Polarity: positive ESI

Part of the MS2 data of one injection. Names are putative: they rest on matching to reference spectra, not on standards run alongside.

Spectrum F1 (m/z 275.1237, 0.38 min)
70.0655 67 C4H8N+
72.0812 3
84.0447 3
84.0810 3
86.0967 4
98.0603 3
101.0235 4
112.0759 100 C6H10NO+
112.9999 4
113.0793 3
115.0867 5 C5H11N2O+
126.0552 5 C6H8NO2+
129.1023 3
138.0552 17 C7H8NO2+
143.1181 4
144.0657 3
159.0280 3
168.0657 2
175.1079 6 C7H15N2O3+
186.0756 2
197.0924 17 C9H13N2O3+ (C2H6O3 lost)
215.1032 6 C9H15N2O4+ (C2H4O2 lost)
257.1129 5 C11H17N2O5+ (H2O lost)
Interpretation: C11H19N2O6+; most likely C11H18N2O6 as [M+H]+. No structure assigned. Class: Carboxylic acids and derivatives. Estimated probability 0.96.
Chance of each structure for C11H18N2O6 [M+H]+: CC(=O)NCCCC(NC(=O)CCC(=O)O)C(=O)O (in silico), p=19%; CC(=O)NC(CCCNC(=O)CCC(=O)O)C(=O)O (in silico), p=5%; other, p=76%

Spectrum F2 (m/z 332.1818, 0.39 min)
70.0655 8 C4H8N+
72.0811 38 C4H10N+
83.0605 5 C4H7N2+
84.0446 12 C4H6NO+
84.0810 13 C5H10N+
86.0966 23 C5H12N+
109.0763 5 C6H9N2+
110.0603 7 C6H8NO+
114.0663 14 C4H8N3O+
116.0709 8 C5H10NO2+
125.0711 100 C6H9N2O+
127.0870 5 C6H11N2O+
129.1025 4 C6H13N2O+
130.0501 9 C5H8NO3+
130.0865 5 C6H12NO2+
132.1022 5 C6H14NO2+
136.0619 12
147.0766 11 C5H11N2O3+
151.0868 18 C8H11N2O+
152.0709 5 C8H10NO2+
157.1338 8 C8H17N2O+
169.0974 15 C8H13N2O2+
171.1494 23 C9H19N2O+
173.1290 4
199.1443 8 C10H19N2O2+
211.1080 61 C10H15N2O3+
212.1115 4
314.1706 6 C14H24N3O5+ (H2O lost)
Interpretation: C14H26N3O6+; most likely C14H25N3O6 as [M+H]+. No structure assigned. Estimated probability 0.71.

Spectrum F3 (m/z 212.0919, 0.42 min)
70.0655 8 C4H8N+
81.0338 10 C5H5O+
84.0446 8 C4H6NO+
84.0810 21 C5H10N+
85.0283 5 C4H5O2+
86.0964 5
87.0442 32 C4H7O2+
113.9640 10
120.0811 11 C8H10N+ (C2H4O4 lost)
124.0758 7 C7H10NO+ (C3H4O3 lost)
125.0706 5
126.0552 38 C6H8NO2+ (C4H6O2 lost)
129.1019 5
131.9745 7
138.0553 8 C7H8NO2+ (C3H6O2 lost)
140.1072 29 C8H14NO+ (C2O3 lost)
150.0910 5 C9H12NO+ (CH2O3 lost)
152.0708 33 C8H10NO2+ (C2H4O2 lost)
166.0855 13 C9H12NO2+ (CH2O2 lost)
166.0975 7
183.1494 24
184.0965 7 C9H14NO3+ (CO lost)
188.9245 9
193.0971 7
193.9305 11
194.0811 25 C10H12NO3+ (H2O lost)
195.0760 9
212.0909 100 precursor
Interpretation: The ion is C10H14NO4+. Estimated probability 0.99.

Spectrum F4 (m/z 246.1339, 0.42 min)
70.0655 81 C4H8N+
72.0812 100 C4H10N+
84.0446 34 C4H6NO+
84.0810 21 C5H10N+
86.0601 8 C4H8NO+
86.0967 32 C5H12N+
97.0650 8 C6H9O+
99.0444 9 C5H7O2+
100.0759 11 C5H10NO+
102.0551 8 C4H8NO2+
114.0555 9 C5H8NO2+
116.0708 19 C5H10NO2+
117.0547 8 C5H9O3+
118.0864 56 C5H12NO2+
128.1072 8 C7H14NO+
129.1024 15
130.0501 17 C5H8NO3+
130.0865 10 C6H12NO2+
131.0578 8
168.0659 10 C8H10NO3+ (C3H10O2 lost)
182.1173 14 C10H16NO2+ (CH2O2 + H2O lost)
183.1126 12
184.0972 17 C9H14NO3+ (C2H6O2 lost)
200.0921 8 C9H14NO4+ (C2H6O lost)
200.1284 72 C10H18NO3+ (CH2O2 lost)
228.1209 20
230.1029 13 C10H16NO5+ (CH4 lost)
246.1349 20 precursor
Interpretation: The ion is C11H20NO5+. Estimated probability 1.00.

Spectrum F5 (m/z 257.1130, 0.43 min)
56.0500 35 C3H6N+
70.0656 100 C4H8N+
82.0654 15 C5H8N+
84.0447 16 C4H6NO+
84.0810 36 C5H10N+
86.0966 30 C5H12N+
98.0602 47 C5H8NO+
104.1071 28 C5H14NO+
112.0507 22
112.0758 46 C6H10NO+
114.0551 28 C5H8NO2+
114.0666 24
125.0711 22 C6H9N2O+
126.0221 45
126.0560 25 C6H8NO2+
126.0654 28
152.0708 37 C8H10NO2+
154.0871 20 C8H12NO2+
155.0816 27 C7H11N2O2+
179.0820 25 C9H11N2O2+ (C2H6O3 lost)
180.0659 49 C9H10NO3+ (C2H7NO2 lost)
194.0811 20 C10H12NO3+ (CH5NO2 lost)
197.0925 42 C9H13N2O3+ (C2H4O2 lost)
203.0811 19 C11H11N2O2+ (3 H2O lost)
222.0766 47 C11H12NO4+ (H2O + NH3 lost)
239.1029 29 C11H15N2O4+ (H2O lost)
240.0872 19 C11H14NO5+ (NH3 lost)
257.1142 99 precursor
Interpretation: The ion is C11H17N2O5+. Estimated probability 0.98.

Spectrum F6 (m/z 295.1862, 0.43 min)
60.0449 12 C2H6NO+
70.0655 10 C4H8N+
72.0812 5 C4H10N+
84.0446 24 C4H6NO+
84.0810 20 C5H10N+
86.0966 13 C5H12N+
88.0395 17 C3H6NO2+
96.0445 7 C5H6NO+
97.0284 7 C5H5O2+
98.0601 8 C5H8NO+
102.0550 4
112.0507 4
126.0551 100 C6H8NO2+
127.0393 5 C6H7O3+
127.0585 5
129.1025 6 C6H13N2O+
130.0865 9 C6H12NO2+
136.0760 6 C8H10NO+
138.0551 78 C7H8NO2+
139.0589 9
144.0657 44 C6H10NO3+
144.1021 15 C7H14NO2+
152.0566 4
168.0658 20
186.0764 53
204.0870 95
250.1288 18 C10H20NO6+ (C2H7N lost)
276.1440 5
Interpretation: C12H27N2O6+; most likely C12H23NO6 as [M+NH4]+. No structure assigned. Class: Organooxygen compounds. Estimated probability 0.95.
Chance of each structure for C12H23NO6 [M+NH4]+: CCCCOC1OC(CO)C(O)C(O)C1NC(C)=O, p=14%; CCC(C)OC1OC(CO)C(O)C(O)C1NC(C)=O, p=7%; CC(=O)NC1C(OCC(C)C)OC(CO)C(O)C1O, p=4%; tert-Butyl 2-acetamido-2-deoxy-b-glucopyranoside, CC(=O)NC1C(OC(C)(C)C)OC(CO)C(O)C1O, p=4%; other, p=71%

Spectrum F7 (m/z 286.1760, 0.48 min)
70.0655 100 C4H8N+
72.0812 13 C4H10N+
84.0811 11 C5H10N+
86.0967 14 C5H12N+
98.0601 5 C5H8NO+
110.0715 3
112.0507 22 C4H6N3O+
114.0663 4 C4H8N3O+
116.0711 6 C5H10NO2+
129.1025 4
130.0865 4
141.1024 29 C7H13N2O+
142.0866 6 C7H12NO2+
153.0410 7
154.0614 26 C6H8N3O2+
169.0975 20 C8H13N2O2+
169.1339 8 C9H17N2O+
173.0924 3
180.0659 4
183.1494 17 C10H19N2O+
187.1081 12 C8H15N2O3+ (C5H9NO lost)
197.1299 4
208.0606 5
211.1441 6 C11H19N2O2+ (C2H5NO2 lost)
215.1395 57 C10H19N2O3+ (C3H5NO lost)
225.0884 3
250.0711 4
286.1763 16 precursor
Interpretation: C13H24N3O4+; most likely C13H23N3O4 as [M+H]+. No structure assigned. Estimated probability 0.98.

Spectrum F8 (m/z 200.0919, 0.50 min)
55.9350 5
70.0655 6 C4H8N+
74.0967 5
84.0810 7 C5H10N+
86.0965 6 C5H12N+
94.0651 5 C6H8N+
108.0806 5 C7H10N+ (C2H4O4 lost)
110.0604 5 C6H8NO+ (C3H6O3 lost)
112.0759 5 C6H10NO+ (C3H4O3 lost)
114.0663 13
122.0601 20 C7H8NO+ (C2H6O3 lost)
126.0663 5
128.0706 4 C6H10NO2+ (C3H4O2 lost)
128.1072 9 C7H14NO+ (C2O3 lost)
128.9509 25
135.9455 8
136.0758 28 C8H10NO+ (CH2O2 + H2O lost)
140.0707 47 C7H10NO2+ (C2H4O2 lost)
146.9616 18
153.9564 6
154.0865 49 C8H12NO2+ (CH2O2 lost)
157.0971 6
158.9619 9
164.0707 11 C9H10NO2+ (2 H2O lost)
182.0458 4
182.0814 100 C9H12NO3+ (H2O lost)
182.1292 19
200.0919 39 precursor
Interpretation: C9H14NO4+; most likely C9H13NO4 as [M+H]+. No structure assigned. Estimated probability 0.73.

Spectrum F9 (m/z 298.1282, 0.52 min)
70.0656 11 C4H8N+
84.0810 15 C5H10N+
87.0443 6 C4H7O2+
91.0544 15 C7H7+
120.0810 42 C8H10N+
130.0653 13 C9H8N+
131.0579 15
132.0811 22 C9H10N+
136.0620 7
144.0808 11 C10H10N+
152.0570 26
156.0811 16 C11H10N+
164.0233 8
166.0728 9
166.0869 9 C9H12NO2+
178.0855 7 C10H12NO2+
198.0917 17 C13H12NO+
216.1022 18 C13H14NO2+ (CH6O4 lost)
218.0700 8
234.1127 100 C13H16NO3+ (CH2O2 + H2O lost)
244.0972 8 C14H14NO3+ (3 H2O lost)
252.1224 18 C13H18NO4+ (CH2O2 lost)
258.0643 10
262.1075 97 C14H16NO4+ (2 H2O lost)
263.1113 7
276.0754 45
280.1178 95 C14H18NO5+ (H2O lost)
298.1298 9 precursor
Interpretation: C14H20NO6+; most likely C14H19NO6 as [M+H]+. No structure assigned. Class: Carboxylic acids and derivatives. Estimated probability 0.95.
Chance of each structure for C14H19NO6 [M+H]+: O=C(O)C(Cc1ccccc1)NCC1(O)OCC(O)C1O, p=24%; O=C(O)C(Cc1ccccc1)NCC(=O)C(O)C(O)CO, p=19%; other, p=57%

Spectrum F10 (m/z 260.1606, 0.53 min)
70.0655 5 C4H8N+
72.0812 5 C4H10N+
75.0556 4 C2H7N2O+
83.0606 16 C4H7N2+
84.0446 21 C4H6NO+
84.0810 8 C5H10N+
85.0651 4
86.0966 88 C5H12N+
96.0444 5 C5H6NO+
102.0553 4
120.0809 5 C8H10N+
129.0660 7 C5H9N2O2+
129.1026 5 C6H13N2O+
130.0503 6 C5H8NO3+
132.1021 19 C6H14NO2+
143.1181 100 C7H15N2O+
147.0768 4 C5H11N2O3+
162.0759 4 C6H12NO4+ (C5H10N2 lost)
171.1131 18 C8H15N2O2+ (C3H7NO2 lost)
190.9531 4
196.1453 6 C10H18N3O+ (CH2O2 + H2O lost)
197.1288 29 C10H17N2O2+ (CH5NO2 lost)
214.1082 7 C10H16NO4+ (CH6N2 lost)
214.1434 5
228.1346 10 C10H18N3O3+ (CH4O lost)
242.1505 38 C11H20N3O3+ (H2O lost)
243.1340 18 C11H19N2O4+ (NH3 lost)
260.1617 11 precursor
Interpretation: C11H22N3O4+; most likely C11H21N3O4 as [M+H]+. No structure assigned. Class: Carboxylic acids and derivatives. Estimated probability 0.96.
Chance of each structure for C11H21N3O4 [M+H]+: Gln-Ile, CCC(C)C(NC(=O)C(N)CCC(N)=O)C(=O)O, p=13%; Gln-Leu, CC(C)CC(NC(=O)C(N)CCC(N)=O)C(=O)O, p=4%; other, p=83%

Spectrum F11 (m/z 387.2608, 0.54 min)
58.0656 4 C3H8N+
70.0655 32 C4H8N+
72.0811 14 C4H10N+
84.0810 11 C5H10N+
86.0965 7 C5H12N+
100.0758 59 C5H10NO+
114.0916 5 C6H12NO+
116.0707 4 C5H10NO2+
124.0757 5 C7H10NO+
130.0501 4 C5H8NO3+
141.1021 7 C7H13N2O+
143.1180 6 C7H15N2O+
166.0865 4 C9H12NO2+
169.0973 6 C8H13N2O2+
169.1335 4 C9H17N2O+
171.1496 10 C9H19N2O+
183.1133 4 C9H15N2O2+
187.1075 18 C8H15N2O3+
188.1761 21 C9H22N3O+
217.1186 15 C9H17N2O4+
239.1396 4 C12H19N2O3+
254.1868 6 C13H24N3O2+
257.1497 21 C12H21N2O4+
288.1913 3 C13H26N3O4+ (C5H9NO lost)
299.2076 4 C14H27N4O3+ (C4H8O2 lost)
369.2490 4 C18H33N4O4+ (H2O lost)
370.2339 4 C18H32N3O5+ (NH3 lost)
387.2610 100 precursor
Interpretation: C18H35N4O5+; most likely C18H34N4O5 as [M+H]+. No structure assigned. Class: Carboxylic acids and derivatives. Estimated probability 0.97.

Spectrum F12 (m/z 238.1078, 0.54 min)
58.0657 5 C3H8N+
69.0703 5 C5H9+
70.0656 5 C4H8N+
72.0812 25 C4H10N+
84.0810 23 C5H10N+
86.0967 33 C5H12N+
120.0809 58 C8H10N+
121.0843 9
124.0396 5 C6H6NO2+
129.1022 14
130.0867 10 C6H12NO2+
132.0810 60 C9H10N+
136.0761 6 C8H10NO+
146.0602 5 C9H8NO+ (C3H8O3 lost)
146.0967 18 C10H12N+ (C2H4O4 lost)
147.1129 13
152.0710 6 C8H10NO2+ (C4H6O2 lost)
162.0783 5
172.9430 5
174.0555 6 C10H8NO2+ (C2H8O2 lost)
174.0916 12 C11H12NO+ (CH2O2 + H2O lost)
178.0867 25 C10H12NO2+ (C2H4O2 lost)
190.9538 6
192.0655 5 C10H10NO3+ (C2H6O lost)
192.1021 100 C11H14NO2+ (CH2O2 lost)
213.9698 5
220.0977 5 C12H14NO3+ (H2O lost)
238.1071 33 precursor
Interpretation: C12H16NO4+; most likely C12H15NO4 as [M+H]+. No structure assigned. Class: Carboxylic acids and derivatives. Estimated probability 0.97.
Chance of each structure for C12H15NO4 [M+H]+: 2-[(2-methoxyacetyl)amino]-3-phenylpropanoic acid, COCC(=O)NC(Cc1ccccc1)C(=O)O, p=10%; 2-(2-carboxyethylamino)-3-phenylpropanoic acid, O=C(O)CCNC(Cc1ccccc1)C(=O)O (in silico), p=5%; other, p=85%

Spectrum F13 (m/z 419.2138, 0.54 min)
70.0654 14 C4H8N+
72.0812 18 C4H10N+
74.0604 6 C3H8NO+
84.0446 5 C4H6NO+
84.0812 15 C5H10N+
86.0966 100 C5H12N+
102.0551 16 C4H8NO2+
110.0716 8 C5H8N3+
116.0707 3
120.0806 3
130.0865 6 C6H12NO2+
136.0761 2
141.0660 2
147.1133 7 C6H15N2O2+
155.0817 8 C7H11N2O2+
157.1337 3
159.1130 7 C7H15N2O2+
166.0860 2
173.0923 26 C7H13N2O3+
173.1290 5 C8H17N2O2+
187.1083 5 C8H15N2O3+
187.1445 2
197.1292 2
200.1399 3
201.0871 30 C8H13N2O4+
201.1236 8 C9H17N2O3+
219.1346 22 C9H19N2O4+
233.1489 2
Interpretation: C17H31N4O8+; most likely C17H30N4O8 as [M+H]+. No structure assigned. Class: Polypeptides. Estimated probability 0.94.

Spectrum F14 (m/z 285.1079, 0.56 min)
70.0655 58 C4H8N+
72.0811 11 C4H10N+
84.0809 46 C5H10N+
86.0966 9 C5H12N+
110.0716 8
114.0664 6
116.0706 10 C5H10NO2+
130.0865 11 C6H12NO2+
136.0759 18 C8H10NO+
141.1024 6 C7H13N2O+
152.0708 11 C8H10NO2+
153.0410 16
153.1388 8 C9H17N2+
156.0808 10 C11H10N+
161.0714 6 C9H9N2O+
168.0773 9
169.0975 7 C8H13N2O2+
180.0659 44 C9H10NO3+
182.0816 37 C9H12NO3+
192.0651 5 C10H10NO3+ (C2H7NO3 lost)
207.0771 18 C10H11N2O3+ (C2H6O3 lost)
208.0608 100 C10H10NO4+ (C2H7NO2 lost)
222.0766 26 C11H12NO4+ (CH5NO2 lost)
225.0875 35 C10H13N2O4+ (C2H4O2 lost)
232.0610 39 C12H10NO4+ (2 H2O + NH3 lost)
249.0856 17
250.0712 76 C12H12NO5+ (H2O + NH3 lost)
267.0984 4
Interpretation: The ion is C12H17N2O6+. Estimated probability 0.99.

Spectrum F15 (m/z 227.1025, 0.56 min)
70.0655 100 C4H8N+
84.0446 12 C4H6NO+
84.0809 12 C5H10N+
86.0968 6 C5H12N+
87.0444 5 C4H7O2+
113.9639 5
116.0706 13 C5H10NO2+
122.0602 5 C7H8NO+
126.0551 8 C6H8NO2+
130.0865 29 C6H12NO2+ (C4H3NO2 lost)
133.0318 18
136.0761 11 C8H10NO+ (C2H5NO3 lost)
140.0710 5 C7H10NO2+ (C3H5NO2 lost)
149.0712 28 C8H9N2O+ (C2H6O3 lost)
150.0917 9 C9H12NO+ (CH3NO3 lost)
163.0865 8 C9H11N2O+ (CH2O2 + H2O lost)
163.9404 5
164.0706 10 C9H10NO2+ (CH5NO2 lost)
181.0970 10 C9H13N2O2+ (CH2O2 lost)
182.0823 9 C9H12NO3+ (CH3NO lost)
191.0813 22 C10H11N2O2+ (2 H2O lost)
192.0658 7 C10H10NO3+ (H2O + NH3 lost)
196.0970 30
208.0967 9
209.0925 45 C10H13N2O3+ (H2O lost)
209.1296 5
210.1263 10
227.1046 22 precursor
Interpretation: The ion is C10H15N2O4+. Estimated probability 1.00.

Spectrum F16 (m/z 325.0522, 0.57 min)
70.0656 5
74.0064 4 C2H4NS+
84.0811 9
86.0967 3
116.0165 11 C4H6NOS+
120.0116 4 C3H6NO2S+
120.9956 8 C3H5O3S+
122.0271 10 C3H8NO2S+
122.0713 6
130.0866 3
146.0272 7 C5H8NO2S+
153.9994 4 C3H8NO2S2+
162.0223 100 C5H8NO3S+ (piece *SCC(NC(C)=O)C(=O)O)
164.0378 20 C5H10NO3S+ (piece *SCC(NC(C)=O)C(=O)O)
177.9987 6 C5H8NO2S2+
180.0770 4
186.0587 4
190.0615 4
237.0358 6 C7H13N2O3S2+ (C3H4O3 lost)
279.0467 6 C9H15N2O4S2+ (CH2O2 lost)
283.0420 5 C8H15N2O5S2+ (C2H2O lost)
Interpretation: [M+H]+, C10H16N2O6S2, CC(=O)NC(CSSCC(NC(C)=O)C(=O)O)C(=O)O, N,N'-Diacetyl-L-cystine [level 2]

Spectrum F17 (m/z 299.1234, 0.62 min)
70.0655 42 C4H8N+
84.0809 17 C5H10N+
86.0966 26 C5H12N+
87.0442 22 C4H7O2+
112.0507 8
148.0754 8 C9H10NO+
152.0569 8
160.0397 8 C9H6NO2+
160.0759 12 C10H10NO+
166.0865 8 C9H12NO2+
176.0710 9 C10H10NO2+
178.0865 32 C10H12NO2+
183.1493 16 C10H19N2O+
187.1079 25 C8H15N2O3+
192.0295 10
194.0813 67 C10H12NO3+
196.0973 15 C10H14NO3+
203.0821 8 C11H11N2O2+ (C2H8O4 lost)
204.0655 12 C11H10NO3+ (C2H9NO3 lost)
211.1444 8 C11H19N2O2+ (C2O4 lost)
221.0922 43 C11H13N2O3+ (C2H6O3 lost)
222.0765 100 C11H12NO4+ (C2H7NO2 lost)
236.0920 32 C12H14NO4+ (CH5NO2 lost)
239.1028 34 C11H15N2O4+ (C2H4O2 lost)
246.0762 46 C13H12NO4+ (2 H2O + NH3 lost)
262.0711 11
264.0865 82 C13H14NO5+ (H2O + NH3 lost)
276.0749 11
Interpretation: Best ion formula, uncertain: C13H19N2O6+. Estimated probability 0.74.

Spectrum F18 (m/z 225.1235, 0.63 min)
70.0656 37 C4H8N+
82.0655 63 C5H8N+
84.0809 51 C5H10N+
87.0443 12 C4H7O2+
108.0444 66 C6H6NO+
110.0603 10 C6H8NO+
114.0668 10
120.0809 12 C8H10N+
121.0652 9 C8H9O+
123.0442 11 C7H7O2+
126.0553 11 C6H8NO2+ (C5H9NO lost)
136.0757 47 C8H10NO+ (C3H7NO2 lost)
138.0551 11 C7H8NO2+ (C4H9NO lost)
140.0707 36 C7H10NO2+ (C4H7NO lost)
152.0709 42 C8H10NO2+ (C3H7NO lost)
156.9755 11
161.1074 96 C10H13N2+ (CH2O2 + H2O lost)
162.0920 17 C10H12NO+ (CH5NO2 lost)
166.0497 9 C8H8NO3+ (C3H9N lost)
178.0501 10
179.1182 100 C10H15N2O+ (CH2O2 lost)
180.0658 90 C9H10NO3+ (C2H7N lost)
180.1138 14
182.0811 41 C9H12NO3+ (C2H5N lost)
201.9744 10
208.0605 11
208.0962 12 C11H14NO3+ (NH3 lost)
225.1244 84 precursor
Interpretation: C11H17N2O3+; most likely C11H16N2O3 as [M+H]+. No structure assigned. Estimated probability 0.82.

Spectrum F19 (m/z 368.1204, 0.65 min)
70.0655 10 C4H8N+
72.0811 9 C4H10N+
84.0809 11 C5H10N+
86.0965 7 C5H12N+
99.0445 2
110.0714 69 C5H8N3+
117.0547 8 C5H9O3+
120.0807 6 C8H10N+
122.0716 7 C6H8N3+
123.0792 3
136.0620 9 C5H6N5+
138.0663 6 C6H8N3O+
162.0774 13 C7H8N5+
164.1184 14 C9H14N3+
170.0273 2
188.0568 3
192.0515 8 C7H6N5O2+
206.0678 2
207.1130 10 C11H15N2O2+
209.1401 38
216.0335 3
223.1558 5
234.0620 11
237.1345 24 C11H17N4O2+
251.1492 3
252.0727 100 C9H10N5O4+
253.0761 3
Interpretation: C14H18N5O7+; most likely C14H17N5O7 as [M+H]+. No structure assigned. Class: Purine nucleosides. Estimated probability 0.94.
Chance of each structure for C14H17N5O7 [M+H]+: O=C(O)CC(Nc1ncnc2c1ncn2C1CC(O)C(CO)O1)C(=O)O (in silico), p=22%; other, p=78%

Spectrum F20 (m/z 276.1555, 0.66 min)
60.0449 43 C2H6NO+
70.0653 3
72.0811 4 C4H10N+
84.0446 3
84.0810 17 C5H10N+
86.0966 100 C5H12N+
89.0709 3
100.0755 3
113.9638 13
117.0658 38 C4H9N2O2+
126.0921 3
129.1021 3
130.0862 4
131.9745 4
132.1020 73 C6H14NO2+
138.0550 11 C7H8NO2+
143.1180 24 C7H15N2O+
145.0609 42 C5H9N2O3+
151.0394 3
171.1124 3
172.9524 11
172.9765 3
189.1236 46 C8H17N2O3+ (C3H5NO2 lost)
190.9629 3
194.1290 3
211.9321 4
252.9103 4
253.8810 8
Interpretation: C11H22N3O5+; most likely C11H21N3O5 as [M+H]+. No structure assigned. Estimated probability 0.97.
Chance of each structure for C11H21N3O5 [M+H]+: Ser-Gly-Leu, CC(C)CC(NC(=O)CNC(=O)C(N)CO)C(=O)O, p=45%; Ser-Gly-Ile, CCC(C)C(NC(=O)CNC(=O)C(N)CO)C(=O)O, p=5%; other, p=50%

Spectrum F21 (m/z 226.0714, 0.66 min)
70.0655 62 C4H8N+
72.0812 6
82.0655 15 C5H8N+
84.0810 24
87.0442 20 C4H7O2+
108.0446 6 C6H6NO+
110.0602 8 C6H8NO+
124.0762 6 C7H10NO+
126.0551 7 C6H8NO2+
136.0758 35 C8H10NO+ (C2H2O4 lost)
139.0028 6
140.0709 34 C7H10NO2+ (C3H2O3 lost)
152.0703 49 C8H10NO2+ (C2H2O3 lost)
154.0864 6 C8H12NO2+ (C2O3 lost)
161.1079 22
162.0545 8 C9H8NO2+ (CH2O2 + H2O lost)
164.0711 7 C9H10NO2+ (CH2O3 lost)
166.0505 9 C8H8NO3+ (C2H4O2 lost)
179.1178 29
180.0655 100 C9H10NO3+ (CH2O2 lost)
180.1001 5
180.1140 22
182.0816 57 C9H12NO3+ (CO2 lost)
184.9697 5
208.0609 21 C10H10NO4+ (H2O lost)
208.0958 25
209.1284 7
226.0719 76 precursor
Interpretation: C10H12NO5+; most likely C10H11NO5 as [M+H]+. No structure assigned. Estimated probability 0.83.

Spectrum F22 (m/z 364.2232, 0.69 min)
70.0654 23 C4H8N+
72.0811 6 C4H10N+
84.0810 23 C5H10N+
86.0965 20 C5H12N+
105.0698 5 C8H9+
110.0714 45 C5H8N3+
114.0663 32 C4H8N3O+
119.0852 6 C9H11+
120.0809 13 C8H10N+
121.1012 6 C9H13+
130.0864 12 C6H12NO2+
138.0915 6 C8H12NO+
147.0450 5 C9H7O2+
147.1170 7 C11H15+
149.0601 6 C9H9O2+
156.0769 67 C6H10N3O2+
166.0865 28 C9H12NO2+
167.1066 19 C10H15O2+
181.0975 10 C9H13N2O2+
346.2127 8 C19H28N3O3+ (H2O lost)
357.7725 6
359.2363 6
364.2249 100 precursor
Interpretation: The ion is C19H30N3O4+. Class: Carboxylic acids and derivatives. Estimated probability 0.97.
